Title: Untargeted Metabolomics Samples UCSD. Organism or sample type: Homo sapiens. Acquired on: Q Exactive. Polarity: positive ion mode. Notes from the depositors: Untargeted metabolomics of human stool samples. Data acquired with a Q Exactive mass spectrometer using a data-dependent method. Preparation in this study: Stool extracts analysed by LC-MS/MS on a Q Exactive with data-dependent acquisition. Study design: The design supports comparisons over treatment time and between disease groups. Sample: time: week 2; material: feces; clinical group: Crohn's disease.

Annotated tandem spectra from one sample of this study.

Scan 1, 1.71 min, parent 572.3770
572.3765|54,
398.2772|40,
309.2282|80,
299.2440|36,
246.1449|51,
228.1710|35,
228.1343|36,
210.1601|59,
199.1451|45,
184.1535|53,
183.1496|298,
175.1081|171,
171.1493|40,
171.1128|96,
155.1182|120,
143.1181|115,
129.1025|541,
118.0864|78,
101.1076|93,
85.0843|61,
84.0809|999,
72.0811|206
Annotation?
C26H50N7O7+; most likely C26H49N7O7 as [M+H]+. No structure assigned. Likely class: Carboxylic acids and derivatives.
Structure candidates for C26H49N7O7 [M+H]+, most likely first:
  CC(NC(=O)C(NC(=O)C(NC(=O)C(N)CCCCN)C(C)C)C(C)C)C(=O)NCC(=O)NC(C(=O)O)C(C)C (in silico) (0.19)
  not listed (0.81)
Peak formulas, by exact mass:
  m/z 72.0811 C4H10N+
  m/z 84.0809 C5H10N+
  m/z 101.1076 C5H13N2+
  m/z 118.0864 C5H12NO2+
  m/z 129.1025 C6H13N2O+
  m/z 143.1181 C7H15N2O+
  m/z 155.1182 C8H15N2O+
  m/z 171.1128 C8H15N2O2+
  m/z 171.1493 C9H19N2O+
  m/z 175.1081 C7H15N2O3+
  m/z 183.1496 C10H19N2O+
  m/z 199.1451 C10H19N2O2+
  m/z 210.1601 C11H20N3O+
  m/z 246.1449 C10H20N3O4+
  m/z 572.3765 C26H50N7O7+ (precursor)

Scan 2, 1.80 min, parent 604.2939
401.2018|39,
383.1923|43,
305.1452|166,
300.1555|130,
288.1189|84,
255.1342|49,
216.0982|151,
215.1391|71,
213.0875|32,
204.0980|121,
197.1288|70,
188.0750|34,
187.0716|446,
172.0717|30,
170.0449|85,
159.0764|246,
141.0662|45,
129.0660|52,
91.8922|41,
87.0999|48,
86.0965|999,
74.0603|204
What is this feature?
C24H42N7O11+; most likely C24H41N7O11 as [M+H]+. No structure assigned.
Peak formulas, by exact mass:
  m/z 74.0603 C3H8NO+
  m/z 86.0965 C5H12N+
  m/z 129.0660 C5H9N2O2+
  m/z 141.0662 C6H9N2O2+
  m/z 159.0764 C6H11N2O3+
  m/z 170.0449 C7H8NO4+
  m/z 187.0716 C7H11N2O4+
  m/z 197.1288 C10H17N2O2+
  m/z 204.0980 C7H14N3O4+
  m/z 215.1391 C10H19N2O3+
  m/z 216.0982 C8H14N3O4+
  m/z 255.1342 C12H19N2O4+
  m/z 288.1189 C11H18N3O6+
  m/z 300.1555 C13H22N3O5+
  m/z 305.1452 C11H21N4O6+

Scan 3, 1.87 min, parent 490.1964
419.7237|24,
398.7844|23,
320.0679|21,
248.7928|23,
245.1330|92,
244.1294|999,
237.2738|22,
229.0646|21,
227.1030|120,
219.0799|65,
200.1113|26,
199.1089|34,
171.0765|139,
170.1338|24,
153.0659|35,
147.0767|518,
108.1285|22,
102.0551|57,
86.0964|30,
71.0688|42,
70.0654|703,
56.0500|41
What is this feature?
Composition C19H32N5O8S+; not identified further.
Peak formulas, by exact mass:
  m/z 56.0500 C3H6N+
  m/z 70.0654 C4H8N+
  m/z 102.0551 C4H8NO2+
  m/z 147.0767 C5H11N2O3+
  m/z 171.0765 C7H11N2O3+
  m/z 227.1030 C10H15N2O4+
  m/z 244.1294 C10H18N3O4+

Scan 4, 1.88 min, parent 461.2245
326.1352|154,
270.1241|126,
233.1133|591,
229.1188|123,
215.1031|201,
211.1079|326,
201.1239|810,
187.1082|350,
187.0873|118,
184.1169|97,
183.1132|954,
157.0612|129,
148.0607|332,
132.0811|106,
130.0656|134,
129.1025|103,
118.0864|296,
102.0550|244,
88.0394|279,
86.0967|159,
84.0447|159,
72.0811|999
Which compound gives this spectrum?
C19H33N4O9+; most likely C19H32N4O9 as [M+H]+. No structure assigned. Likely class: Polypeptides.
Structure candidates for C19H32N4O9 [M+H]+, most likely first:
  CC(C)C(NC(=O)C(CC(=O)O)NC(=O)C(NC(=O)C(N)CCC(=O)O)C(C)C)C(=O)O (in silico) (0.17)
  not listed (0.83)
Peak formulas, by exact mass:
  m/z 72.0811 C4H10N+
  m/z 84.0447 C4H6NO+
  m/z 86.0967 C5H12N+
  m/z 88.0394 C3H6NO2+
  m/z 102.0550 C4H8NO2+
  m/z 118.0864 C5H12NO2+
  m/z 129.1025 C6H13N2O+
  m/z 130.0656 C9H8N+
  m/z 132.0811 C9H10N+
  m/z 148.0607 C5H10NO4+
  m/z 157.0612 C6H9N2O3+
  m/z 183.1132 C9H15N2O2+
  m/z 187.0873 C11H11N2O+
  m/z 187.1082 C8H15N2O3+
  m/z 201.1239 C9H17N2O3+
  m/z 211.1079 C10H15N2O3+
  m/z 215.1031 C9H15N2O4+
  m/z 229.1188 C10H17N2O4+
  m/z 233.1133 C9H17N2O5+
  m/z 326.1352 C14H20N3O6+ (loss of C5H13NO3)

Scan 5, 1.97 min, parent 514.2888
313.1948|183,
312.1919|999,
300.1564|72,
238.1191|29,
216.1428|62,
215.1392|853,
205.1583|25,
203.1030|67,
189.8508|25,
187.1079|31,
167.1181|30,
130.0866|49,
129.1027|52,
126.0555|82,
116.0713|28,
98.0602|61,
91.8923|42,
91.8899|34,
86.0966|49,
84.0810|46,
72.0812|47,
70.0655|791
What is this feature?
C23H40N5O8+; most likely C23H39N5O8 as [M+H]+. No structure assigned. Likely class: Polypeptides.
Structure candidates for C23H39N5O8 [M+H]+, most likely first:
  CC(C)C(NC(=O)C1CCCN1C(=O)C1CCCN1C(=O)C(NC(=O)C(N)C(C)O)C(C)O)C(=O)O (in silico) (0.22)
  not listed (0.78)
Peak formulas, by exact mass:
  m/z 70.0655 C4H8N+
  m/z 72.0812 C4H10N+
  m/z 84.0810 C5H10N+
  m/z 86.0966 C5H12N+
  m/z 98.0602 C5H8NO+
  m/z 126.0555 C6H8NO2+
  m/z 129.1027 C6H13N2O+
  m/z 130.0866 C6H12NO2+
  m/z 203.1030 C8H15N2O4+
  m/z 215.1392 C10H19N2O3+
  m/z 300.1564 C13H22N3O5+
  m/z 312.1919 C15H26N3O4+

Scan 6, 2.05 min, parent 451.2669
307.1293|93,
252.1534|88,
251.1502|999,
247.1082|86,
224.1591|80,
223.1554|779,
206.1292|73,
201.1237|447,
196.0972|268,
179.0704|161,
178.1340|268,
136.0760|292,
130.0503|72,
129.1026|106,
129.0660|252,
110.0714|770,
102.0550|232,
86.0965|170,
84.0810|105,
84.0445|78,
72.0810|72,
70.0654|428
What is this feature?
C21H35N6O5+; most likely C21H34N6O5 as [M+H]+. No structure assigned.
Peak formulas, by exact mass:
  m/z 70.0654 C4H8N+
  m/z 72.0810 C4H10N+
  m/z 84.0445 C4H6NO+
  m/z 84.0810 C5H10N+
  m/z 86.0965 C5H12N+
  m/z 102.0550 C4H8NO2+
  m/z 110.0714 C5H8N3+
  m/z 129.0660 C5H9N2O2+
  m/z 129.1026 C6H13N2O+
  m/z 130.0503 C5H8NO3+
  m/z 136.0760 C8H10NO+
  m/z 178.1340 C10H16N3+
  m/z 179.0704 C10H11O3+
  m/z 196.0972 C10H14NO3+
  m/z 201.1237 C9H17N2O3+
  m/z 206.1292 C11H16N3O+
  m/z 223.1554 C11H19N4O+
  m/z 247.1082 C13H15N2O3+
  m/z 251.1502 C12H19N4O2+
  m/z 307.1293 C15H19N2O5+ (loss of C6H16N4)

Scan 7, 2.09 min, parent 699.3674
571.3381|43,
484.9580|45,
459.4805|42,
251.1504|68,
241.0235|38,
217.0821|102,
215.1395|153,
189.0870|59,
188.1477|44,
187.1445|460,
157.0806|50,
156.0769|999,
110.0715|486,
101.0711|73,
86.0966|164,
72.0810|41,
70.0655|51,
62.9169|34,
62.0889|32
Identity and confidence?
C30H51N8O11+; most likely C30H50N8O11 as [M+H]+. No structure assigned.
Peak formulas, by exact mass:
  m/z 70.0655 C4H8N+
  m/z 72.0810 C4H10N+
  m/z 86.0966 C5H12N+
  m/z 101.0711 C4H9N2O+
  m/z 110.0715 C5H8N3+
  m/z 156.0769 C6H10N3O2+
  m/z 187.1445 C9H19N2O2+
  m/z 189.0870 C7H13N2O4+
  m/z 215.1395 C10H19N2O3+
  m/z 217.0821 C8H13N2O5+
  m/z 251.1504 C12H19N4O2+

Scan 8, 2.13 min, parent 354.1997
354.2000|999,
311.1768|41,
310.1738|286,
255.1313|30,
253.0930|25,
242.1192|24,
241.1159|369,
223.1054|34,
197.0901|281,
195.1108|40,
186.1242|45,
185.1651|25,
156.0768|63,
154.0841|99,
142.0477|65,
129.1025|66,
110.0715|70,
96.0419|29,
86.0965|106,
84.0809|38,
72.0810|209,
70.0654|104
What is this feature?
C15H29N3NaO5+; most likely C15H29N3O5 as [M+Na]+. No structure assigned.
Peak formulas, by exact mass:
  m/z 70.0654 C4H8N+
  m/z 72.0810 C4H10N+
  m/z 84.0809 C5H10N+
  m/z 86.0965 C5H12N+
  m/z 96.0419 C3H7NNaO+
  m/z 110.0715 C5H8N3+
  m/z 129.1025 C6H13N2O+
  m/z 142.0477 C4H9NNaO3+
  m/z 154.0841 C6H13NNaO2+
  m/z 156.0768 C6H10N3O2+ (loss of C9H19NaO3)
  m/z 185.1651 C10H21N2O+ (loss of C5H8NNaO4)
  m/z 186.1242 C8H16N3O2+ (loss of C7H13NaO3)
  m/z 195.1108 C8H16N2NaO2+ (loss of C7H13NO3)
  m/z 197.0901 C7H14N2NaO3+ (loss of C8H15NO2)
  m/z 223.1054 C9H16N2NaO3+ (loss of C6H13NO2)
  m/z 241.1159 C9H18N2NaO4+ (loss of C6H11NO)
  m/z 255.1313 C10H20N2NaO4+ (loss of C5H9NO)
  m/z 310.1738 C13H25N3NaO4+ (loss of C2H4O)
  m/z 354.2000 C15H29N3NaO5+ (precursor)

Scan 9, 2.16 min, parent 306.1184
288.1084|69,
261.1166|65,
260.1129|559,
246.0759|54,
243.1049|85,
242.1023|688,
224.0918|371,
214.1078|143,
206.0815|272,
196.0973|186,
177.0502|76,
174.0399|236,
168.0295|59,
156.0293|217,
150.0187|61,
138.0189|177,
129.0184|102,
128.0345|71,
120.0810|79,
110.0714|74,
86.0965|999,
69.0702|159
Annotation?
Composition C12H20NO8+; not identified further.
Peak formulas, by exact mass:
  m/z 69.0702 C5H9+
  m/z 86.0965 C5H12N+
  m/z 120.0810 C8H10N+ (loss of C4H10O8)
  m/z 128.0345 C5H6NO3+ (loss of C7H14O5)
  m/z 129.0184 C5H5O4+ (loss of C7H15NO4)
  m/z 138.0189 C6H4NO3+ (loss of C6H16O5)
  m/z 150.0187 C7H4NO3+ (loss of C5H16O5)
  m/z 156.0293 C6H6NO4+ (loss of C6H14O4)
  m/z 168.0295 C7H6NO4+ (loss of C5H14O4)
  m/z 174.0399 C6H8NO5+ (loss of C6H12O3)
  m/z 196.0973 C10H14NO3+ (loss of C2H6O5)
  m/z 206.0815 C11H12NO3+ (loss of CH8O5)
  m/z 214.1078 C10H16NO4+ (loss of C2H4O4)
  m/z 224.0918 C11H14NO4+ (loss of CH6O4)
  m/z 242.1023 C11H16NO5+ (loss of CH2O2 + H2O)
  m/z 260.1129 C11H18NO6+ (loss of CH2O2)
  m/z 288.1084 C12H18NO7+ (loss of H2O)

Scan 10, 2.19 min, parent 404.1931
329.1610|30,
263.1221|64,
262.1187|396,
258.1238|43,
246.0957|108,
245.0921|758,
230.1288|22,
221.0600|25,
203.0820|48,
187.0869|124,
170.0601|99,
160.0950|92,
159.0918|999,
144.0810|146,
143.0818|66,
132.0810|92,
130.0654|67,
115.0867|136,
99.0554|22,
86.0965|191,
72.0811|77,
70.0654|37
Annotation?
C19H26N5O5+; most likely C19H25N5O5 as [M+H]+. No structure assigned. Likely class: Polypeptides.
Structure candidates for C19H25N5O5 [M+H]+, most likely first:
  CC(N)C(=O)NC(C)C(=O)NC(Cc1c[nH]c2ccccc12)C(=O)NCC(=O)O (in silico) (0.22)
  not listed (0.78)
Peak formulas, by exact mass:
  m/z 72.0811 C4H10N+
  m/z 86.0965 C5H12N+
  m/z 115.0867 C5H11N2O+
  m/z 130.0654 C9H8N+
  m/z 132.0810 C9H10N+
  m/z 143.0818 C6H11N2O2+
  m/z 144.0810 C10H10N+
  m/z 159.0918 C10H11N2+
  m/z 170.0601 C11H8NO+
  m/z 187.0869 C11H11N2O+
  m/z 203.0820 C11H11N2O2+
  m/z 245.0921 C13H13N2O3+ (loss of C6H13N3O2)
  m/z 258.1238 C14H16N3O2+ (loss of C5H10N2O3)
  m/z 262.1187 C13H16N3O3+ (loss of C6H10N2O2)

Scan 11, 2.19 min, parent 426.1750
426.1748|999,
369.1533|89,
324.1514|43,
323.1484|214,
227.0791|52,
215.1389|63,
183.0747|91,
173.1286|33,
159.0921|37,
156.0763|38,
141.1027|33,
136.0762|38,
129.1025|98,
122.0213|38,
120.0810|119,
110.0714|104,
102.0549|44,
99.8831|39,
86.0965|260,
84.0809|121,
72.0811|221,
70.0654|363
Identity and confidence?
C19H25N5NaO5+; most likely C19H25N5O5 as [M+Na]+. No structure assigned. Likely class: Polypeptides.
Structure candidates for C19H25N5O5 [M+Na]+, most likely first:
  CC(N)C(=O)NC(C)C(=O)NC(Cc1c[nH]c2ccccc12)C(=O)NCC(=O)O (in silico) (0.21)
  not listed (0.79)
Peak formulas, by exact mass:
  m/z 70.0654 C4H8N+
  m/z 72.0811 C4H10N+
  m/z 84.0809 C5H10N+
  m/z 86.0965 C5H12N+
  m/z 102.0549 C4H8NO2+
  m/z 110.0714 C5H8N3+
  m/z 120.0810 C8H10N+
  m/z 122.0213 C4H5NNaO2+
  m/z 129.1025 C6H13N2O+
  m/z 136.0762 C8H10NO+
  m/z 141.1027 C7H13N2O+
  m/z 156.0763 C6H10N3O2+
  m/z 159.0921 C10H11N2+
  m/z 173.1286 C8H17N2O2+
  m/z 183.0747 C6H12N2NaO3+
  m/z 215.1389 C10H19N2O3+
  m/z 227.0791 C11H12N2NaO2+ (loss of C8H13N3O3)
  m/z 323.1484 C16H20N4NaO2+ (loss of C3H5NO3)
  m/z 369.1533 C17H22N4NaO4+ (loss of C2H3NO)
  m/z 426.1748 C19H25N5NaO5+ (precursor)

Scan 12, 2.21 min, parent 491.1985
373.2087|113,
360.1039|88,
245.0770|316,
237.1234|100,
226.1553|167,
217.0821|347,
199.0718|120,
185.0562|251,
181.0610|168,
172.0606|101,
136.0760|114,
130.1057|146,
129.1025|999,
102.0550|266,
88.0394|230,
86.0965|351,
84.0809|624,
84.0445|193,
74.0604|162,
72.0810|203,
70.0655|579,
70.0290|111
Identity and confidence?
C19H31N4O11+; most likely C19H30N4O11 as [M+H]+. No structure assigned. Likely class: Polypeptides.
Peak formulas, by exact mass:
  m/z 70.0290 C3H4NO+
  m/z 70.0655 C4H8N+
  m/z 72.0810 C4H10N+
  m/z 74.0604 C3H8NO+
  m/z 84.0445 C4H6NO+
  m/z 84.0809 C5H10N+
  m/z 86.0965 C5H12N+
  m/z 88.0394 C3H6NO2+
  m/z 102.0550 C4H8NO2+
  m/z 129.1025 C6H13N2O+
  m/z 136.0760 C8H10NO+
  m/z 172.0606 C7H10NO4+
  m/z 181.0610 C8H9N2O3+
  m/z 185.0562 C7H9N2O4+
  m/z 199.0718 C8H11N2O4+
  m/z 217.0821 C8H13N2O5+
  m/z 226.1553 C11H20N3O2+
  m/z 237.1234 C12H17N2O3+
  m/z 245.0770 C9H13N2O6+
  m/z 360.1039 C13H18N3O9+ (loss of C6H13NO2)
  m/z 373.2087 C16H29N4O6+ (loss of C3H2O5)

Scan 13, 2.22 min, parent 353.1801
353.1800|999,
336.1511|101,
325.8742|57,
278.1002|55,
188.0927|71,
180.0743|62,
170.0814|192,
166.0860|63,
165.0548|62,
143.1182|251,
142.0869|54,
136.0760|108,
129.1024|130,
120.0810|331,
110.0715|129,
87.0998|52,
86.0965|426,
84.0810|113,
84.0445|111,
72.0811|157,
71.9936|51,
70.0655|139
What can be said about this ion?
C14H26N4NaO5+; most likely C14H26N4O5 as [M+Na]+. No structure assigned. This ion alone may not settle the call.
Peak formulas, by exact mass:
  m/z 70.0655 C4H8N+
  m/z 72.0811 C4H10N+
  m/z 84.0445 C4H6NO+
  m/z 84.0810 C5H10N+
  m/z 86.0965 C5H12N+
  m/z 110.0715 C5H8N3+
  m/z 120.0810 C8H10N+
  m/z 129.1024 C6H13N2O+
  m/z 136.0760 C8H10NO+
  m/z 142.0869 C7H12NO2+
  m/z 143.1182 C7H15N2O+
  m/z 165.0548 C9H9O3+ (loss of C5H17N4NaO2)
  m/z 166.0860 C9H12NO2+ (loss of C5H14N3NaO3)
  m/z 170.0814 C8H12NO3+ (loss of C6H14N3NaO2)
  m/z 180.0743 C6H11N3NaO2+ (loss of C8H15NO3)
  m/z 188.0927 C8H14NO4+ (loss of C6H12N3NaO)
  m/z 278.1002 C12H17NNaO5+ (loss of C2H9N3)
  m/z 353.1800 C14H26N4NaO5+ (precursor)

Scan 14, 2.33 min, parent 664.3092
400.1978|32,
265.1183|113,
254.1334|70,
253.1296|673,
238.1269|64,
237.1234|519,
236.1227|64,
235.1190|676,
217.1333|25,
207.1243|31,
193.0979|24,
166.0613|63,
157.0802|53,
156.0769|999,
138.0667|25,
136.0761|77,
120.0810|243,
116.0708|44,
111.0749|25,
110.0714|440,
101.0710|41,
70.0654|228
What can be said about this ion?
C33H42N7O8+; most likely C33H41N7O8 as [M+H]+. No structure assigned. Likely class: Polypeptides.
Structure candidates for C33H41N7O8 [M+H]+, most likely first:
  CC(O)C(N)C(=O)NC(Cc1ccc(O)cc1)C(=O)NC(Cc1ccccc1)C(=O)N1CCCC1C(=O)NC(Cc1cnc[nH]1)C(=O)O (in silico) (0.21)
  not listed (0.79)
Peak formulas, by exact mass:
  m/z 70.0654 C4H8N+
  m/z 101.0710 C4H9N2O+
  m/z 110.0714 C5H8N3+
  m/z 116.0708 C5H10NO2+
  m/z 120.0810 C8H10N+
  m/z 136.0761 C8H10NO+
  m/z 156.0769 C6H10N3O2+
  m/z 166.0613 C7H8N3O2+
  m/z 235.1190 C11H15N4O2+
  m/z 237.1234 C12H17N2O3+
  m/z 253.1296 C11H17N4O3+
  m/z 265.1183 C13H17N2O4+

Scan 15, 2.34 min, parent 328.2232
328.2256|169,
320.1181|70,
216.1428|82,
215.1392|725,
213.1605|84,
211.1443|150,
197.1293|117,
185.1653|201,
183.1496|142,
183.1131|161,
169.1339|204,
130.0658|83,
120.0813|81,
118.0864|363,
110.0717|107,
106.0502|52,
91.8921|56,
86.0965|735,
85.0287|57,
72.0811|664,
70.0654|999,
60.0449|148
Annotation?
C16H30N3O4+; most likely C16H29N3O4 as [M+H]+. No structure assigned. Likely class: Carboxylic acids and derivatives.
Structure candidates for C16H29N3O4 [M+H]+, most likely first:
  Ile-Val-Pro, CCC(C)C(N)C(=O)NC(C(=O)N1CCCC1C(=O)O)C(C)C (0.08)
  Leu-Val-Pro, CC(C)CC(N)C(=O)NC(C(=O)N1CCCC1C(=O)O)C(C)C (0.05)
  not listed (0.87)
Peak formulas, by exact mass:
  m/z 60.0449 C2H6NO+
  m/z 70.0654 C4H8N+
  m/z 72.0811 C4H10N+
  m/z 85.0287 C4H5O2+
  m/z 86.0965 C5H12N+
  m/z 106.0502 C3H8NO3+
  m/z 110.0717 C5H8N3+
  m/z 118.0864 C5H12NO2+
  m/z 120.0813 C8H10N+
  m/z 130.0658 C9H8N+ (loss of C7H22N2O4)
  m/z 169.1339 C9H17N2O+ (loss of C7H13NO3)
  m/z 183.1131 C9H15N2O2+ (loss of C7H15NO2)
  m/z 183.1496 C10H19N2O+ (loss of C6H11NO3)
  m/z 185.1653 C10H21N2O+ (loss of C6H9NO3)
  m/z 197.1293 C10H17N2O2+ (loss of C6H13NO2)
  m/z 211.1443 C11H19N2O2+ (loss of C5H11NO2)
  m/z 213.1605 C11H21N2O2+ (loss of C5H9NO2)
  m/z 215.1392 C10H19N2O3+ (loss of C6H11NO)
  m/z 328.2256 C16H30N3O4+ (precursor)

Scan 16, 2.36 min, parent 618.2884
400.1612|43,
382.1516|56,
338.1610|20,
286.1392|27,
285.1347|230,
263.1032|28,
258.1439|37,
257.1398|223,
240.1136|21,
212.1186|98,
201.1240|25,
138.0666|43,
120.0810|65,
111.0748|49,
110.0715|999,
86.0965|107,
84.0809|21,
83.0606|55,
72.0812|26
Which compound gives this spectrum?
C28H40N7O9+; most likely C28H39N7O9 as [M+H]+. No structure assigned. Likely class: Polypeptides.
Peak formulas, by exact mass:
  m/z 83.0606 C4H7N2+
  m/z 86.0965 C5H12N+
  m/z 110.0715 C5H8N3+
  m/z 120.0810 C8H10N+
  m/z 138.0666 C6H8N3O+
  m/z 212.1186 C13H14N3+
  m/z 257.1398 C14H17N4O+
  m/z 285.1347 C15H17N4O2+
  m/z 382.1516 C19H20N5O4+

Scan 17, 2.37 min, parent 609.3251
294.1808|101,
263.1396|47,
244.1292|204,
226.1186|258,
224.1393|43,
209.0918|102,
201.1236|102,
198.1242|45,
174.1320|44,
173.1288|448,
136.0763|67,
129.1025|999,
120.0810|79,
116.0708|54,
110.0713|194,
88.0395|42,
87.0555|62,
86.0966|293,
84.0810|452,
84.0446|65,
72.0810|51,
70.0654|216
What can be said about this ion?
Composition C28H45N6O9+; not identified further.
Peak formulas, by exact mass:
  m/z 70.0654 C4H8N+
  m/z 72.0810 C4H10N+
  m/z 84.0446 C4H6NO+
  m/z 84.0810 C5H10N+
  m/z 86.0966 C5H12N+
  m/z 87.0555 C3H7N2O+
  m/z 88.0395 C3H6NO2+
  m/z 110.0713 C5H8N3+
  m/z 116.0708 C5H10NO2+
  m/z 120.0810 C8H10N+
  m/z 129.1025 C6H13N2O+
  m/z 136.0763 C8H10NO+
  m/z 173.1288 C8H17N2O2+
  m/z 198.1242 C9H16N3O2+
  m/z 201.1236 C9H17N2O3+
  m/z 209.0918 C10H13N2O3+
  m/z 224.1393 C11H18N3O2+
  m/z 226.1186 C10H16N3O3+
  m/z 244.1292 C10H18N3O4+
  m/z 263.1396 C14H19N2O3+
  m/z 294.1808 C15H24N3O3+

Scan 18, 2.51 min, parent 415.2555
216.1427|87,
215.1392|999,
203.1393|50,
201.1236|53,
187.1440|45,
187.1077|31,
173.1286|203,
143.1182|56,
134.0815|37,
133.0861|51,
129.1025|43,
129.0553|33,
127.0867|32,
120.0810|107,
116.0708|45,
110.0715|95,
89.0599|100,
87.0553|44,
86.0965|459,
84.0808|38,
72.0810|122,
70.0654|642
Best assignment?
C19H35N4O6+; most likely C19H34N4O6 as [M+H]+. No structure assigned.
Structure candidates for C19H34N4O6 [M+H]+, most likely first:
  CCC(C)C(NC(=O)C(N)CO)C(=O)N1CCCC1C(=O)NC(C(=O)O)C(C)C (in silico) (0.08)
  CC(C)CC(NC(=O)C(N)CO)C(=O)N1CCCC1C(=O)NC(C(=O)O)C(C)C (in silico) (0.04)
  not listed (0.88)
Peak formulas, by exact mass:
  m/z 70.0654 C4H8N+
  m/z 72.0810 C4H10N+
  m/z 86.0965 C5H12N+
  m/z 87.0553 C3H7N2O+
  m/z 89.0599 C4H9O2+
  m/z 110.0715 C5H8N3+
  m/z 116.0708 C5H10NO2+
  m/z 120.0810 C8H10N+
  m/z 129.1025 C6H13N2O+
  m/z 133.0861 C6H13O3+
  m/z 143.1182 C7H15N2O+
  m/z 173.1286 C8H17N2O2+
  m/z 187.1440 C9H19N2O2+
  m/z 201.1236 C9H17N2O3+
  m/z 203.1393 C9H19N2O3+
  m/z 215.1392 C10H19N2O3+

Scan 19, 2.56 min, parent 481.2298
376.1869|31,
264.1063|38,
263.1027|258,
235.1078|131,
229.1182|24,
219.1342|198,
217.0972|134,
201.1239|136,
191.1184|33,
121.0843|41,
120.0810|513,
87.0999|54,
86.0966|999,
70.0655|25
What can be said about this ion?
C22H33N4O8+; most likely C22H32N4O8 as [M+H]+. No structure assigned. Likely class: Polypeptides.
Structure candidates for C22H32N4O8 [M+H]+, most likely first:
  CC(C)CC(NC(=O)C(CC(=O)O)NC(=O)C(N)Cc1ccccc1)C(=O)NC(CO)C(=O)O (in silico) (0.10)
  not listed (0.90)
Peak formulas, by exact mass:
  m/z 86.0966 C5H12N+
  m/z 120.0810 C8H10N+
  m/z 201.1239 C9H17N2O3+
  m/z 217.0972 C12H13N2O2+
  m/z 219.1342 C9H19N2O4+
  m/z 235.1078 C12H15N2O3+
  m/z 263.1027 C13H15N2O4+

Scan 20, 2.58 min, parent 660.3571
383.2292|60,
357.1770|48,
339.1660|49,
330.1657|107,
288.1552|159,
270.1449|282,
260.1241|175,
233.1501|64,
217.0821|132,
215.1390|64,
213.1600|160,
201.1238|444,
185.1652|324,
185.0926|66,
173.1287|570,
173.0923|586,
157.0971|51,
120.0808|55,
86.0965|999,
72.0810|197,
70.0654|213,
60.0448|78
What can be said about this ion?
C28H50N7O11+; most likely C28H49N7O11 as [M+H]+. No structure assigned.
Structure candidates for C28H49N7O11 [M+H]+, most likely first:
  CC(C)CC(NC(=O)C(N)CO)C(=O)NC(CO)C(=O)NC(CC(C)C)C(=O)NC(CO)C(=O)N1CCCC1C(=O)NCC(=O)O (0.47)
  not listed (0.53)
Peak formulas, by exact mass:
  m/z 60.0448 C2H6NO+
  m/z 70.0654 C4H8N+
  m/z 72.0810 C4H10N+
  m/z 86.0965 C5H12N+
  m/z 120.0808 C8H10N+
  m/z 157.0971 C7H13N2O2+
  m/z 173.0923 C7H13N2O3+
  m/z 173.1287 C8H17N2O2+
  m/z 185.0926 C8H13N2O3+
  m/z 185.1652 C10H21N2O+
  m/z 201.1238 C9H17N2O3+
  m/z 213.1600 C11H21N2O2+
  m/z 215.1390 C10H19N2O3+
  m/z 217.0821 C8H13N2O5+
  m/z 233.1501 C10H21N2O4+
  m/z 260.1241 C10H18N3O5+
  m/z 270.1449 C12H20N3O4+
  m/z 288.1552 C12H22N3O5+
  m/z 330.1657 C14H24N3O6+

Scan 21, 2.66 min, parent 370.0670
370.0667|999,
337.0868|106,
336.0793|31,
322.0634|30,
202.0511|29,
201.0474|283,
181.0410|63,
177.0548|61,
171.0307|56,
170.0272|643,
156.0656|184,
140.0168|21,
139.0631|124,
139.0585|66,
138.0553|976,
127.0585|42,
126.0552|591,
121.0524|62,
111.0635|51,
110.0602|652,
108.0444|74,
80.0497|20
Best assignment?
C15H14F2N3O4S+; most likely C15H13F2N3O4S as [M+H]+. No structure assigned. Likely class: Benzimidazoles.
Structure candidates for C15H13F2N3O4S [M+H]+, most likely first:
  COc1c(CS(=O)c2nc3ccc(OC(F)F)cc3[nH]2)[nH]ccc1=O (0.30)
  COc1c(CSc2nc3cc(O)c(OC(F)F)cc3[nH]2)[nH]ccc1=O (in silico) (0.03)
  not listed (0.67)
Peak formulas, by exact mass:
  m/z 108.0444 C6H6NO+
  m/z 110.0602 C6H8NO+
  m/z 126.0552 C6H8NO2+
  m/z 170.0272 C7H8NO2S+
  m/z 181.0410 C8H6FN2O2+ (loss of C7H8FNO2S)
  m/z 337.0868 C15H13F2N3O4+•
  m/z 370.0667 C15H14F2N3O4S+ (precursor)

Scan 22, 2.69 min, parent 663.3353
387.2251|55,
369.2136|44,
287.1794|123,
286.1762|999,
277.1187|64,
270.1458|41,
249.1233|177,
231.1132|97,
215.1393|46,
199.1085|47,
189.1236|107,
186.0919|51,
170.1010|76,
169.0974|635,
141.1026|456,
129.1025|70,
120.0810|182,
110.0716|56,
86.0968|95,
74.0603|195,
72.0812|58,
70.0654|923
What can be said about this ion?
C31H47N6O10+; most likely C31H46N6O10 as [M+H]+. No structure assigned. Likely class: Polypeptides.
Structure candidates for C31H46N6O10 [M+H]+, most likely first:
  CC(NC(=O)C1CCCN1C(=O)C(NC(=O)C(Cc1ccccc1)NC(=O)C(N)CCC(=O)O)C(C)O)C(=O)NC(C(=O)O)C(C)C (in silico) (0.18)
  not listed (0.82)
Peak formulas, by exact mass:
  m/z 70.0654 C4H8N+
  m/z 72.0812 C4H10N+
  m/z 74.0603 C3H8NO+
  m/z 86.0968 C5H12N+
  m/z 110.0716 C5H8N3+
  m/z 120.0810 C8H10N+
  m/z 129.1025 C6H13N2O+
  m/z 141.1026 C7H13N2O+
  m/z 169.0974 C8H13N2O2+
  m/z 186.0919 C12H12NO+
  m/z 189.1236 C8H17N2O3+
  m/z 199.1085 C9H15N2O3+
  m/z 215.1393 C10H19N2O3+
  m/z 231.1132 C13H15N2O2+
  m/z 249.1233 C13H17N2O3+
  m/z 270.1458 C12H20N3O4+
  m/z 277.1187 C14H17N2O4+
  m/z 286.1762 C13H24N3O4+
  m/z 387.2251 C17H31N4O6+

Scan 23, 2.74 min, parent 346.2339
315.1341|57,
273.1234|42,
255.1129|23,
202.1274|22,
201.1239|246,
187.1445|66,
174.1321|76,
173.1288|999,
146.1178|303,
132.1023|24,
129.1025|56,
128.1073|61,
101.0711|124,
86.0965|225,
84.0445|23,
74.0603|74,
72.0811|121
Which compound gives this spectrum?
C16H32N3O5+; most likely C16H31N3O5 as [M+H]+. No structure assigned. Likely class: Polypeptides.
Peak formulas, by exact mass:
  m/z 72.0811 C4H10N+
  m/z 74.0603 C3H8NO+
  m/z 86.0965 C5H12N+
  m/z 101.0711 C4H9N2O+
  m/z 128.1073 C7H14NO+
  m/z 129.1025 C6H13N2O+
  m/z 146.1178 C7H16NO2+
  m/z 173.1288 C8H17N2O2+ (loss of C8H15NO3)
  m/z 187.1445 C9H19N2O2+ (loss of C7H13NO3)
  m/z 201.1239 C9H17N2O3+ (loss of C7H15NO2)

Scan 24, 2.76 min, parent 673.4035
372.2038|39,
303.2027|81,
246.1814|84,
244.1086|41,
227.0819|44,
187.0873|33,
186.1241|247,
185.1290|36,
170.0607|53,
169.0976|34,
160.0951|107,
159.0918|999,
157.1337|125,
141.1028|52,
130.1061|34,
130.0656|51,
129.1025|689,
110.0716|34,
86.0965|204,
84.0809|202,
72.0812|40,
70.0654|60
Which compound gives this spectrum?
C33H53N8O7+; most likely C33H52N8O7 as [M+H]+. No structure assigned. Likely class: Polypeptides.
Peak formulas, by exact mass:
  m/z 70.0654 C4H8N+
  m/z 84.0809 C5H10N+
  m/z 86.0965 C5H12N+
  m/z 129.1025 C6H13N2O+
  m/z 130.0656 C9H8N+
  m/z 141.1028 C7H13N2O+
  m/z 157.1337 C8H17N2O+
  m/z 159.0918 C10H11N2+
  m/z 170.0607 C11H8NO+
  m/z 186.1241 C8H16N3O2+
  m/z 227.0819 C13H11N2O2+
  m/z 244.1086 C13H14N3O2+
  m/z 246.1814 C11H24N3O3+
  m/z 303.2027 C13H27N4O4+

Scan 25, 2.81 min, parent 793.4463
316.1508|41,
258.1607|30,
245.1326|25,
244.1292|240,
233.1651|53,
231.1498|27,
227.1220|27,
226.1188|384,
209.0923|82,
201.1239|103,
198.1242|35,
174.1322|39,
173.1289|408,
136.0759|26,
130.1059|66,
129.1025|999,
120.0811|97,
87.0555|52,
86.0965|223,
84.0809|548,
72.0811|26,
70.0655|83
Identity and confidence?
Composition C37H61N8O11+; not identified further.
Peak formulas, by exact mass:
  m/z 70.0655 C4H8N+
  m/z 84.0809 C5H10N+
  m/z 86.0965 C5H12N+
  m/z 87.0555 C3H7N2O+
  m/z 120.0811 C8H10N+
  m/z 129.1025 C6H13N2O+
  m/z 173.1289 C8H17N2O2+
  m/z 201.1239 C9H17N2O3+
  m/z 209.0923 C10H13N2O3+
  m/z 226.1188 C10H16N3O3+
  m/z 233.1651 C14H21N2O+
  m/z 244.1292 C10H18N3O4+
  m/z 316.1508 C13H22N3O6+
